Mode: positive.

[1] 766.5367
203.1797 40 C15H23+
330.2791 51 C22H36NO+
339.2881 210 C21H39O3+
623.5161 42 C38H72O4P+
625.5143 999
626.5696 46
626.9429 44
627.1559 75
627.3502 56
627.5375 48 C41H71O4+
766.5317 258 C43H77NO8P+ (precursor)
ID: phosphatidylethanolamine; PE 38:5; C43H76NO8P; [M+H]+. It comes off at 6.6 min.

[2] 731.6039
125.0004 72 C2H6O4P+
184.0736 999 C5H15NO4P+
184.9630 48
590.5220 253
713.5949 128 C41H82N2O5P+ loss of H2O
729.2595 72
731.6014 997 C41H84N2O6P+ (precursor)
ID: [M+H]+ of SM 36:1;O2, C41H83N2O6P (rule-based lipid annotation). It comes off at 6.6 min.

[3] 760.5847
86.0976 24
124.9999 57 C2H6O4P+
184.0728 417 C5H15NO4P+
184.8523 26
184.8643 17
184.9621 39
185.0683 41
185.1680 36
496.3368 42
504.3412 20
522.3501 18
577.5134 23
758.1459 124
760.5746 999
ID: Level 3: PC 34:1 | C42H82NO8P | [M+H]+. It comes off at 6.8 min.

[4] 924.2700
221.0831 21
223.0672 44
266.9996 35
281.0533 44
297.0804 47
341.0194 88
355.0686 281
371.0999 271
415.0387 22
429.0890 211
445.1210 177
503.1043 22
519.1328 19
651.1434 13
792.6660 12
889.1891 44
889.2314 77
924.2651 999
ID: Unassigned. It comes off at 6.8 min.

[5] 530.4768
257.2116 357 C15H29O3+
285.2430 454 C17H33O3+
313.2744 456 C19H37O3+
495.4418 999 C31H59O4+ loss of H2O + NH3
513.4550 54 C31H61O5+ loss of NH3
530.4780 166 C31H64NO5+ (precursor)
ID: DG 28:0, C31H60O5, [M+NH4]+; diacylglycerol by its class-specific fragments. It comes off at 6.8 min.

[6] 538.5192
252.2686 134 C17H34N+
264.2685 999 C18H34N+
282.2788 208 C18H36NO+
490.4962 58 C33H64NO+ loss of CH4O2
502.4972 174 C34H64NO+ loss of 2 H2O
520.5067 722 C34H66NO2+ loss of H2O
538.5177 162 C34H68NO3+ (precursor)
ID: [M+H]+ of Cer 18:1;O2/16:0, C34H67NO3 (rule-based lipid annotation). It comes off at 6.9 min.

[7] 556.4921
257.2114 167 C15H29O3+
283.2276 53 C17H31O3+
285.2432 562 C17H33O3+
311.2589 567 C19H35O3+
313.2734 77 C19H37O3+
339.2901 209 C21H39O3+
521.4561 999 C33H61O4+ loss of H2O + NH3
539.4654 109 C33H63O5+ loss of NH3
556.4927 237 C33H66NO5+ (precursor)
ID: [M+NH4]+ of DG 30:1, C33H62O5 (rule-based lipid annotation). It comes off at 6.9 min.

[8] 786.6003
86.0980 19
125.0006 42 C2H6O4P+
184.0732 415 C5H15NO4P+
184.8513 22
184.9630 27
185.0692 27
185.1695 20
504.3451 18 C26H51NO6P+
522.3545 29 C26H53NO7P+
784.0797 84
786.5955 999 C44H85NO8P+ (precursor)
ID: [M+H]+ of PC 36:2, C44H84NO8P (rule-based lipid annotation). It comes off at 7.0 min.

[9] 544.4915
271.2260 340 C16H31O3+
285.2422 211 C17H33O3+
299.2579 195 C18H35O3+
313.2732 457 C19H37O3+
327.2901 45 C20H39O3+
509.4558 999 C32H61O4+ loss of H2O + NH3
527.4656 57 C32H63O5+ loss of NH3
544.4939 179 C32H66NO5+ (precursor)
ID: Fragments are those of a diacylglycerol. Mass fits DG 29:0, C32H62O5, as [M+NH4]+. It comes off at 7.0 min.

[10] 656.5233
293.2256 59 C22H29+
311.2581 999 C19H35O3+
385.2746 216 C25H37O3+
621.4854 111 C41H65O4+ loss of H2O + NH3
639.4994 187 C41H67O5+ loss of NH3
656.5248 758 C41H70NO5+ (precursor)
ID: Fragments are those of a diacylglycerol. Mass fits DG 16:1_22:6, C41H66O5, as [M+NH4]+. It comes off at 7.0 min.

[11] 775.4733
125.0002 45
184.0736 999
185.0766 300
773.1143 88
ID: No confident match or formula. It comes off at 7.1 min.

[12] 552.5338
252.2683 93 C17H34N+
264.2687 919 C18H34N+
278.2847 254 C19H36N+
282.2792 145 C18H36NO+
504.5124 55 C34H66NO+ loss of CH4O2
516.5130 159 C35H66NO+ loss of 2 H2O
534.5239 999 C35H68NO2+ loss of H2O
552.5359 190 C35H70NO3+ (precursor)
ID: [M+H]+ of Cer 18:1;O2/17:0, C35H69NO3 (rule-based lipid annotation). Double-bond positions are not determined. It comes off at 7.1 min.

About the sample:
Organism or sample type: Homo sapiens
Sample: material: cultured liver cells; strain: HepG2; method: positive mode QTOF
Study: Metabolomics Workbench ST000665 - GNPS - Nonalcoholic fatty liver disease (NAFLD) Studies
Keywords: Metabolomics Workbench, ST000665, MS analysis
